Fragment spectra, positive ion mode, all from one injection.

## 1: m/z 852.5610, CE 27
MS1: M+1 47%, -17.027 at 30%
mz 81.069 intensity 3, mz 83.085 intensity 1, mz 95.085 intensity 4, mz 97.101 intensity 1, mz 109.101 intensity 2,
mz 123.116 intensity 2, mz 239.235 intensity 3, mz 263.235 intensity 3, mz 313.271 intensity 2, mz 575.499 intensity 100 <C37H67O4+>
Call: phosphatidylinositol; PI 34:2; C43H79O13P; [M+NH4]+. Eluted at 593 s.

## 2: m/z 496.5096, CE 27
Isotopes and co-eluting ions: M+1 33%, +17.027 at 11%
mz 89.059 intensity 3, mz 133.085 intensity 3, mz 212.236 intensity 51 <C14H30N+>, mz 230.246 intensity 12 <C14H32NO+>, mz 240.267 intensity 20 <C16H34N+>,
mz 258.277 intensity 5 <C16H36NO+>, mz 283.173 intensity 2, mz 283.261 intensity 11 <C18H35O2+>, mz 311.292 intensity 26 <C20H39O2+>, mz 496.505 intensity 100 <precursor>
Call: Tentative composition C32H66NO2+. Likely class: Fatty Acyls. Estimated probability 0.82. Eluted at 593 s.

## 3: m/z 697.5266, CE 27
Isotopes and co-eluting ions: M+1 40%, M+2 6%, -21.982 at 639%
mz 86.096 intensity 9 <C5H12N+>, mz 146.981 intensity 10 <C2H5NaO4P+>, mz 474.464 intensity 2, mz 492.475 intensity 2, mz 514.456 intensity 100 <C32H61NNaO2+>,
mz 638.448 intensity 66 <C34H66NNaO6P+ loss of C3H9N>, mz 697.521 intensity 13 <precursor>
Call: Lipid SM 32:1;O2 (C37H75N2O6P, [M+Na]+); chains and positions are not fixed. Estimated probability 0.97. Eluted at 594 s.

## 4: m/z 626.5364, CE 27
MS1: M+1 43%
mz 135.116 intensity 16 <C10H15+>, mz 149.131 intensity 43 <C11H17+>, mz 159.116 intensity 22 <C12H15+>, mz 177.126 intensity 21 <C12H17O+>, mz 195.137 intensity 100 <C12H19O2+>,
mz 227.163 intensity 33 <C13H23O3+>, mz 277.214 intensity 89 <C18H29O2+>, mz 295.225 intensity 39 <C18H31O3+>, mz 309.240 intensity 35 <C19H33O3+>, mz 339.287 intensity 30 <C21H39O3+>
Call: Likely formula C37H68O6 ([M+NH4]+, ion C37H72NO6+). Estimated probability 0.74. Eluted at 595 s.

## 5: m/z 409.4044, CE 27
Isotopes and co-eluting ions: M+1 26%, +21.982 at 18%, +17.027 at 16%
mz 81.069 intensity 6 <C6H9+>, mz 83.085 intensity 5 <C6H11+>, mz 95.085 intensity 9 <C7H11+>, mz 97.101 intensity 7 <C7H13+>, mz 109.101 intensity 8 <C8H13+>,
mz 111.116 intensity 3 <C8H15+>, mz 123.116 intensity 5 <C9H15+>, mz 127.111 intensity 4 <C8H15O+>, mz 141.127 intensity 3 <C9H17O+>, mz 409.401 intensity 100 <precursor>
Call: Likely formula C27H52O2 ([M+H]+, ion C27H53O2+). Estimated probability 0.93. Eluted at 595 s.

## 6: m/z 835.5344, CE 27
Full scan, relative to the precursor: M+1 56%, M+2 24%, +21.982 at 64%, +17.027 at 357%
mz 81.069 intensity 6 <C6H9+>, mz 83.085 intensity 4, mz 95.085 intensity 8 <C7H11+>, mz 109.101 intensity 5 <C8H13+>, mz 123.116 intensity 4 <C9H15+>,
mz 137.131 intensity 3, mz 148.843 intensity 4, mz 239.235 intensity 4 <C16H31O+>, mz 263.235 intensity 3, mz 575.499 intensity 100 <C37H67O4+>
Call: Likely formula C43H79O13P ([M+H]+, ion C43H80O13P+). Likely class: Glycerophospholipids. Estimated probability 0.96. Eluted at 596 s.

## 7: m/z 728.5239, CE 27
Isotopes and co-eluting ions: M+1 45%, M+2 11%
mz 81.069 intensity 4, mz 86.096 intensity 3, mz 95.085 intensity 4 <C7H11+>, mz 109.101 intensity 3, mz 123.116 intensity 3,
mz 169.025 intensity 3, mz 184.072 intensity 100 <C5H15NO4P+>, mz 263.235 intensity 5 <C18H31O+>, mz 337.271 intensity 2, mz 599.499 intensity 77 <C39H67O4+>
Call: phosphatidylcholine; PC 32:3; C40H74NO8P; [M+H]+. Eluted at 597 s.

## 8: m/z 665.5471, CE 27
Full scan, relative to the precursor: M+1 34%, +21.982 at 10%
mz 83.060 intensity 6 <C4H7N2+>, mz 84.044 intensity 14 <C4H6NO+>, mz 129.065 intensity 64 <C5H9N2O2+>, mz 130.049 intensity 100 <C5H8NO3+>, mz 147.075 intensity 48 <C5H11N2O3+>,
mz 237.219 intensity 17 <C16H29O+>, mz 254.246 intensity 14 <C16H32NO+>, mz 365.277 intensity 11 <C21H37N2O3+>, mz 366.261 intensity 16 <C21H36NO4+>, mz 383.288 intensity 36 <C21H39N2O4+>
Call: Likely formula C39H72N2O6 ([M+H]+, ion C39H73N2O6+). Likely class: Carboxylic acids and derivatives. Estimated probability 0.91. Eluted at 597 s.
Candidates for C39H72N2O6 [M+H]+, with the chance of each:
- CCCCCCCCC=CCCCCCCCC(=O)OC(CCCCCCCC)CCCCCCC(=O)NC(CCC(N)=O)C(=O)O (in silico) 0.05
- CCCCCCCCC=CCCCCCCCC(=O)OC(CCCCCCC)CCCCCCCC(=O)NC(CCC(N)=O)C(=O)O (in silico) 0.05
- none of these 0.90

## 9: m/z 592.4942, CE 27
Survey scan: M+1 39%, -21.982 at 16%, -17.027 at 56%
mz 97.101 intensity 30 <C7H13+>, mz 99.080 intensity 17 <C6H11O+>, mz 125.095 intensity 61 <C8H13O+>, mz 151.111 intensity 20 <C10H15O+>, mz 161.131 intensity 25 <C12H17+>,
mz 171.100 intensity 35 <C9H15O3+>, mz 189.111 intensity 72 <C9H17O4+>, mz 277.214 intensity 100 <C18H29O2+>, mz 293.209 intensity 36 <C18H29O3+>, mz 295.225 intensity 24 <C18H31O3+>
Call: Tentative composition C36H66NO5+. Estimated probability 0.69. Eluted at 598 s.

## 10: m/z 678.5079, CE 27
mz 86.096 intensity 3, mz 124.999 intensity 1, mz 184.072 intensity 100 <C5H15NO4P+>, mz 185.075 intensity 16, mz 186.076 intensity 13,
mz 187.080 intensity 2
Call: Likely formula C36H72NO8P ([M+H]+, ion C36H73NO8P+). Likely class: Glycerophospholipids. Estimated probability 0.99. Eluted at 599 s.

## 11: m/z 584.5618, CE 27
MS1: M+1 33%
mz 89.059 intensity 1, mz 133.085 intensity 1, mz 256.262 intensity 11 <C16H34NO+>, mz 283.261 intensity 1 <C18H35O2+>, mz 284.293 intensity 5 <C18H38NO+>,
mz 311.292 intensity 1 <C20H39O2+>, mz 312.324 intensity 1 <C20H42NO+>, mz 566.547 intensity 2 <C36H72NO3+ loss of H2O>, mz 584.557 intensity 100 <precursor>
Call: The ion is C36H74NO4+. Likely class: Sphingolipids. Estimated probability 0.97. Eluted at 603 s.

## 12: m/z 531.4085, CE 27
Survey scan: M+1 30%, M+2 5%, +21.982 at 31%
mz 83.085 intensity 4, mz 85.101 intensity 11 <C6H13+>, mz 89.005 intensity 2, mz 97.101 intensity 9 <C7H13+>, mz 105.000 intensity 100 <C3H5O2S+>,
mz 111.116 intensity 8 <C8H15+>, mz 123.010 intensity 8 <C3H7O3S+>, mz 273.186 intensity 3, mz 291.197 intensity 2, mz 345.206 intensity 12 <C18H33O4S+>
Call: Likely formula C30H58O5S ([M+H]+, ion C30H59O5S+). Likely class: Carboxylic acids and derivatives. Estimated probability 0.98. Eluted at 603 s.
Candidates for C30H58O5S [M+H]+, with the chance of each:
- Didodecyl 3,3'-sulphinylbispropionate, CCCCCCCCCCCCOC(=O)CC[S+]([O-])CCC(=O)OCCCCCCCCCCCC 0.44
- CCCCCCCCCCCCOC(=O)CCSCCC(=O)OCCCCCCC(O)CCCCC 0.04
- CCCCCCCCCCCCOC(=O)CCSCC(O)C(=O)OCCCCCCCCCCCC 0.03
- CCCCCCCCCCCCOC(=O)CCSCCC(=O)OCCCCCCCCCCCCO (in silico) 0.03
- none of these 0.46

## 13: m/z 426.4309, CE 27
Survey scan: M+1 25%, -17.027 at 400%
mz 81.069 intensity 2, mz 83.085 intensity 2, mz 95.085 intensity 3, mz 97.101 intensity 2, mz 109.101 intensity 3,
mz 123.116 intensity 2, mz 127.111 intensity 1, mz 141.126 intensity 1, mz 373.380 intensity 1, mz 409.401 intensity 100 <C27H53O2+ loss of NH3>
Call: The ion is C27H56NO2+. Estimated probability 1.00. Eluted at 603 s.

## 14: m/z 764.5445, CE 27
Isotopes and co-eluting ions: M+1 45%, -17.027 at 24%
mz 81.069 intensity 3, mz 83.085 intensity 1, mz 95.085 intensity 3, mz 109.101 intensity 3, mz 123.116 intensity 2,
mz 239.235 intensity 3, mz 263.235 intensity 3, mz 313.271 intensity 1, mz 337.271 intensity 3, mz 575.499 intensity 100 <C37H67O4+>
Call: phosphatidylglycerol (or its isomer BMP); PG 34:2; C40H75O10P; [M+NH4]+. Eluted at 606 s.

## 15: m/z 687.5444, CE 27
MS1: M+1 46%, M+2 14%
mz 86.096 intensity 2, mz 124.999 intensity 1, mz 184.072 intensity 100 <C5H15NO4P+>
Call: Likely formula C38H75N2O6P ([M+H]+, ion C38H76N2O6P+). Likely class: Sphingolipids. Estimated probability 0.99. Eluted at 606 s.

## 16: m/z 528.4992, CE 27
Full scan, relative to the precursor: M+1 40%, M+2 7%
mz 255.230 intensity 7 <C16H31O2+>, mz 283.261 intensity 100 <C18H35O2+>, mz 311.292 intensity 4, mz 528.495 intensity 27 <precursor>
Call: The ion is C32H66NO4+. Likely class: Fatty Acyls. Estimated probability 0.96. Eluted at 607 s.

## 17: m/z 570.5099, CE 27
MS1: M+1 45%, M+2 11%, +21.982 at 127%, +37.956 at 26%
mz 81.069 intensity 10 <C6H9+>, mz 95.085 intensity 15 <C7H11+>, mz 161.131 intensity 13 <C12H17+>, mz 179.142 intensity 14 <C12H19O+>, mz 261.219 intensity 12 <C18H29O+>,
mz 279.230 intensity 100 <C18H31O2+>, mz 284.293 intensity 14 <C18H38NO+>, mz 285.296 intensity 13, mz 312.324 intensity 10 <C20H42NO+>, mz 313.327 intensity 14
Call: Likely formula C34H64O5 ([M+NH4]+, ion C34H68NO5+). Likely class: Fatty Acyls. Estimated probability 0.93. Eluted at 607 s.

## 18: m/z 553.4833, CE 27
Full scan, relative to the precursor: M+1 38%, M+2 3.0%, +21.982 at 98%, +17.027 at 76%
mz 81.069 intensity 17 <C6H9+>, mz 95.085 intensity 24 <C7H11+>, mz 109.101 intensity 16 <C8H13+>, mz 123.116 intensity 12 <C9H15+>, mz 137.132 intensity 11 <C10H17+>,
mz 209.152 intensity 7 <C13H21O2+>, mz 243.209 intensity 7 <C18H27+>, mz 261.219 intensity 15 <C18H29O+>, mz 279.230 intensity 100 <C18H31O2+>, mz 313.178 intensity 16
Call: Formula only (level 4): C34H64O5, [M+H]+. Eluted at 609 s.

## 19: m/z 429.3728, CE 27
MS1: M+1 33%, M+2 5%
mz 149.095 intensity 7 <C10H13O+>, mz 163.111 intensity 22 <C11H15O+>, mz 165.090 intensity 100 <C10H13O2+>, mz 175.110 intensity 6 <C12H15O+>, mz 177.090 intensity 8 <C11H13O2+>,
mz 191.105 intensity 11 <C12H15O2+>, mz 205.121 intensity 12 <C13H17O2+>, mz 219.136 intensity 8 <C14H19O2+>, mz 233.152 intensity 5 <C15H21O2+>, mz 429.369 intensity 41 <precursor>
Call: The ion is C29H49O2+. Likely class: Prenol lipids. Estimated probability 0.99. Eluted at 610 s.

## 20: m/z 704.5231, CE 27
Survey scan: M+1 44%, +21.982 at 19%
mz 86.096 intensity 2, mz 124.999 intensity 1, mz 184.072 intensity 100 <C5H15NO4P+>, mz 704.523 intensity 1 <precursor>
Call: Lipid PC 30:1 (C38H74NO8P, [M+H]+); chains and positions are not fixed. Estimated probability 0.99. Eluted at 610 s.

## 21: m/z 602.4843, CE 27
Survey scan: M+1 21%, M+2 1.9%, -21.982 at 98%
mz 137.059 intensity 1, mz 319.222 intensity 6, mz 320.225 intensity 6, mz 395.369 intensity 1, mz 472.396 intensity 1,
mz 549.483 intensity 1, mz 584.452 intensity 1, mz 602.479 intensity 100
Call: Not annotated. Eluted at 612 s.

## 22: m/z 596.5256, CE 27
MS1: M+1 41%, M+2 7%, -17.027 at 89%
mz 81.069 intensity 9 <C6H9+>, mz 95.085 intensity 12 <C7H11+>, mz 109.101 intensity 7 <C8H13+>, mz 123.116 intensity 7 <C9H15+>, mz 137.132 intensity 7 <C10H17+>,
mz 161.131 intensity 6 <C12H17+>, mz 179.142 intensity 7 <C12H19O+>, mz 261.219 intensity 12 <C18H29O+>, mz 279.230 intensity 100 <C18H31O2+>, mz 561.484 intensity 8 <C36H65O4+ loss of H2O + NH3>
Call: Likely formula C36H66O5 ([M+NH4]+, ion C36H70NO5+). Likely class: Fatty Acyls. Estimated probability 0.95. Eluted at 613 s.
Candidates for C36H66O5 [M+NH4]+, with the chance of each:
- CCCCCCC(O)CC=CCCCCCCCC(=O)OC(CC=CCCCCCCCC(=O)O)CCCCCC 0.08
- CCCCCCC(O)CC=CCCCCCCCC(=O)OC(=O)CCCCCCCC=CCC(O)CCCCCC 0.03
- none of these 0.89

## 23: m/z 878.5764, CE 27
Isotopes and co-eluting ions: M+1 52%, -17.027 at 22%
mz 81.069 intensity 2, mz 93.069 intensity 2, mz 95.085 intensity 3, mz 97.100 intensity 1, mz 109.101 intensity 2,
mz 121.100 intensity 2, mz 135.116 intensity 1, mz 267.266 intensity 2, mz 341.303 intensity 1, mz 601.515 intensity 100 <C39H69O4+>
Call: Fragments are those of a phosphatidylinositol. Mass fits PI 36:3, C45H81O13P, as [M+NH4]+. Eluted at 614 s.

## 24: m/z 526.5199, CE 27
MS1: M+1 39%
mz 89.059 intensity 1, mz 133.085 intensity 1, mz 256.262 intensity 17 <C16H34NO+>, mz 269.245 intensity 3 <C17H33O2+>, mz 270.277 intensity 9 <C17H36NO+>,
mz 274.272 intensity 1, mz 283.261 intensity 7 <C18H35O2+>, mz 284.293 intensity 3 <C18H38NO+>, mz 297.277 intensity 14 <C19H37O2+>, mz 526.516 intensity 100 <precursor>
Call: Tentative composition C33H68NO3+. Estimated probability 0.77. Eluted at 614 s.

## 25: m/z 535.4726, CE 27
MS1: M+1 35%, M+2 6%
mz 81.069 intensity 81 <C6H9+>, mz 95.085 intensity 100 <C7H11+>, mz 109.101 intensity 51 <C8H13+>, mz 123.116 intensity 43 <C9H15+>, mz 137.132 intensity 33 <C10H17+>,
mz 173.131 intensity 22 <C13H17+>, mz 236.235 intensity 28, mz 237.239 intensity 26, mz 279.230 intensity 76 <C18H31O2+>, mz 535.474 intensity 37 <precursor>
Call: The ion is C34H63O4+. Estimated probability 0.92. Eluted at 614 s.

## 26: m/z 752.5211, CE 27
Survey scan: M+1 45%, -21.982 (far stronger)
mz 81.069 intensity 1, mz 86.096 intensity 16 <C5H12N+>, mz 95.085 intensity 1, mz 146.981 intensity 65 <C2H5NaO4P+>, mz 413.203 intensity 2,
mz 465.235 intensity 3, mz 547.468 intensity 27, mz 569.450 intensity 100, mz 693.442 intensity 36 <C37H67NaO8P+ loss of C3H9N>, mz 752.514 intensity 23 <precursor>
Call: Likely formula C40H76NO8P ([M+Na]+, ion C40H76NNaO8P+). Likely class: Glycerophospholipids. Estimated probability 0.98. Eluted at 616 s.

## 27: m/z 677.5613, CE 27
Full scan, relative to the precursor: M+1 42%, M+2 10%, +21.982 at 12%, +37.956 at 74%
mz 86.096 intensity 2, mz 184.072 intensity 100 <C5H15NO4P+>, mz 185.075 intensity 3, mz 186.076 intensity 1, mz 518.489 intensity 1,
mz 536.502 intensity 1
Call: Level 3: SM 32:0;O2 | C37H77N2O6P | [M+H]+. Eluted at 618 s.

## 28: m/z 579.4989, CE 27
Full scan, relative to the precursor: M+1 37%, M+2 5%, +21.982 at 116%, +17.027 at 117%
mz 81.069 intensity 19 <C6H9+>, mz 95.085 intensity 29 <C7H11+>, mz 109.101 intensity 15 <C8H13+>, mz 121.100 intensity 8 <C9H13+>, mz 123.116 intensity 13 <C9H15+>,
mz 135.116 intensity 8 <C10H15+>, mz 137.132 intensity 12 <C10H17+>, mz 243.209 intensity 8 <C18H27+>, mz 261.219 intensity 18 <C18H29O+>, mz 279.230 intensity 100 <C18H31O2+>
Call: The ion is C36H67O5+. Likely class: Fatty Acyls. Estimated probability 0.94. Eluted at 618 s.

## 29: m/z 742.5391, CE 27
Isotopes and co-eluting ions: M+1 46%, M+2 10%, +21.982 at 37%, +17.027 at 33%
mz 81.069 intensity 1, mz 86.096 intensity 3, mz 95.085 intensity 1, mz 124.999 intensity 1, mz 184.072 intensity 100 <C5H15NO4P+>,
mz 599.499 intensity 2, mz 600.503 intensity 2, mz 601.506 intensity 19, mz 742.533 intensity 1 <precursor>
Call: The ion is C41H77NO8P+. Likely class: Glycerophospholipids. Estimated probability 1.00. Eluted at 619 s.

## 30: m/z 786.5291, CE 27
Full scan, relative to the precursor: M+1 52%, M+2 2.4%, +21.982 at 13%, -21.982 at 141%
mz 81.070 intensity 5 <C6H9+>, mz 95.085 intensity 6 <C7H11+>, mz 109.101 intensity 3, mz 121.100 intensity 3, mz 164.007 intensity 3,
mz 184.072 intensity 100, mz 185.076 intensity 3, mz 265.251 intensity 5 <C18H33O+>, mz 601.515 intensity 90 <C39H69O4+>, mz 645.481 intensity 7 <C36H70O7P+>
Call: [M+H]+ of PS 36:3, C42H76NO10P (rule-based lipid annotation). Only the total of carbons and double bonds is known. Eluted at 620 s.

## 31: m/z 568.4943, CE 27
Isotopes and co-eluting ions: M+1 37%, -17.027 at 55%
mz 95.085 intensity 15 <C7H11+>, mz 99.080 intensity 18 <C6H11O+>, mz 133.100 intensity 11 <C10H13+>, mz 151.111 intensity 23 <C10H15O+>, mz 161.131 intensity 26 <C12H17+>,
mz 163.111 intensity 11 <C11H15O+>, mz 179.142 intensity 17 <C12H19O+>, mz 259.204 intensity 17 <C18H27O+>, mz 277.214 intensity 100 <C18H29O2+>, mz 295.225 intensity 20 <C18H31O3+>
Call: Tentative composition C34H66NO5+. Estimated probability 0.69. Eluted at 620 s.

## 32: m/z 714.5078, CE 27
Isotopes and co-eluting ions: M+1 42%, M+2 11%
mz 81.069 intensity 3, mz 93.069 intensity 2, mz 95.085 intensity 5 <C7H11+>, mz 109.101 intensity 3, mz 121.100 intensity 3,
mz 123.116 intensity 2, mz 135.116 intensity 2, mz 239.235 intensity 4, mz 304.261 intensity 2, mz 573.484 intensity 100 <C37H65O4+>
Call: phosphatidylethanolamine; PE 34:3; C39H72NO8P; [M+H]+. Eluted at 621 s.

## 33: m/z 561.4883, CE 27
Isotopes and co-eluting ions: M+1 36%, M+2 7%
mz 81.069 intensity 73 <C6H9+>, mz 95.085 intensity 100 <C7H11+>, mz 109.101 intensity 47 <C8H13+>, mz 121.100 intensity 23 <C9H13+>, mz 123.116 intensity 36 <C9H15+>,
mz 135.116 intensity 27 <C10H15+>, mz 137.132 intensity 33 <C10H17+>, mz 173.131 intensity 23 <C13H17+>, mz 279.230 intensity 69 <C18H31O2+>, mz 561.485 intensity 23 <precursor>
Call: The ion is C36H65O4+. Likely class: Fatty Acyls. Estimated probability 1.00. Eluted at 621 s.

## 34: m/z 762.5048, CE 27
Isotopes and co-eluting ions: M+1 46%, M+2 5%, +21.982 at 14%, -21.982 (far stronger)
mz 120.965 intensity 32, mz 164.007 intensity 74 <C2H8NNaO4P+>, mz 184.072 intensity 3, mz 439.219 intensity 8 <C21H37NaO6P+>, mz 457.230 intensity 2,
mz 599.499 intensity 35, mz 621.481 intensity 100 <C39H66NaO4+>, mz 639.492 intensity 4, mz 719.457 intensity 22 <C39H69NaO8P+ loss of C2H5N>, mz 762.499 intensity 15 <precursor>
Call: Likely formula C41H74NO8P ([M+Na]+, ion C41H74NNaO8P+). Likely class: Glycerophospholipids. Estimated probability 0.94. Eluted at 622 s.

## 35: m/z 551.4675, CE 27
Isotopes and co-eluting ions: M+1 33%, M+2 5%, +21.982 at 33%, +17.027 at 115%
mz 81.069 intensity 26 <C6H9+>, mz 95.085 intensity 45 <C7H11+>, mz 99.080 intensity 58 <C6H11O+>, mz 125.095 intensity 22 <C8H13O+>, mz 133.100 intensity 33 <C10H13+>,
mz 151.111 intensity 62 <C10H15O+>, mz 161.131 intensity 65 <C12H17+>, mz 163.111 intensity 28 <C11H15O+>, mz 179.142 intensity 43 <C12H19O+>, mz 277.214 intensity 100 <C18H29O2+>
Call: Tentative composition C34H63O5+. Estimated probability 0.71. Eluted at 623 s.

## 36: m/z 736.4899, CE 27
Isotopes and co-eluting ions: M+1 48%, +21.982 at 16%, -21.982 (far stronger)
mz 120.965 intensity 34, mz 145.997 intensity 3, mz 164.007 intensity 83 <C2H8NNaO4P+>, mz 239.235 intensity 2, mz 415.218 intensity 2,
mz 437.202 intensity 4 <C21H35NaO6P+>, mz 573.484 intensity 41, mz 595.465 intensity 100 <C37H64NaO4+>, mz 613.474 intensity 4, mz 693.442 intensity 29 <C37H67NaO8P+ loss of C2H5N>
Call: Likely formula C39H72NO8P ([M+Na]+, ion C39H72NNaO8P+). Likely class: Glycerophospholipids. Estimated probability 0.99. Eluted at 623 s.

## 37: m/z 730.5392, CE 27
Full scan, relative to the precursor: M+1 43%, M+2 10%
mz 86.096 intensity 3, mz 124.999 intensity 1, mz 184.072 intensity 100 <C5H15NO4P+>, mz 730.534 intensity 2 <precursor>
Call: The ion is C40H77NO8P+. Likely class: Glycerophospholipids. Estimated probability 1.00. Eluted at 624 s.

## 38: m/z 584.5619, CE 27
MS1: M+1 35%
mz 89.059 intensity 1, mz 133.085 intensity 1, mz 255.230 intensity 1 <C16H31O2+>, mz 283.261 intensity 12 <C18H35O2+>, mz 300.288 intensity 6 <C18H38NO2+>,
mz 311.292 intensity 6 <C20H39O2+>, mz 328.319 intensity 14 <C20H42NO2+>, mz 356.349 intensity 1 <C22H46NO2+>, mz 522.521 intensity 3 <C34H68NO2+ loss of C2H6O2>, mz 584.557 intensity 100 <precursor>
Call: Tentative composition C36H74NO4+. Estimated probability 0.73. Eluted at 626 s.

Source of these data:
Sample origin: Helicoverpa armigera
MS platform: Thermo Fusion Tribrid Orbitrap
Method: positive mode
Medium: artificial diet
Material: whole larvae
Treatment: artificial diet (control)
Time: late response (48 h)
Run details: sample source: Late
Data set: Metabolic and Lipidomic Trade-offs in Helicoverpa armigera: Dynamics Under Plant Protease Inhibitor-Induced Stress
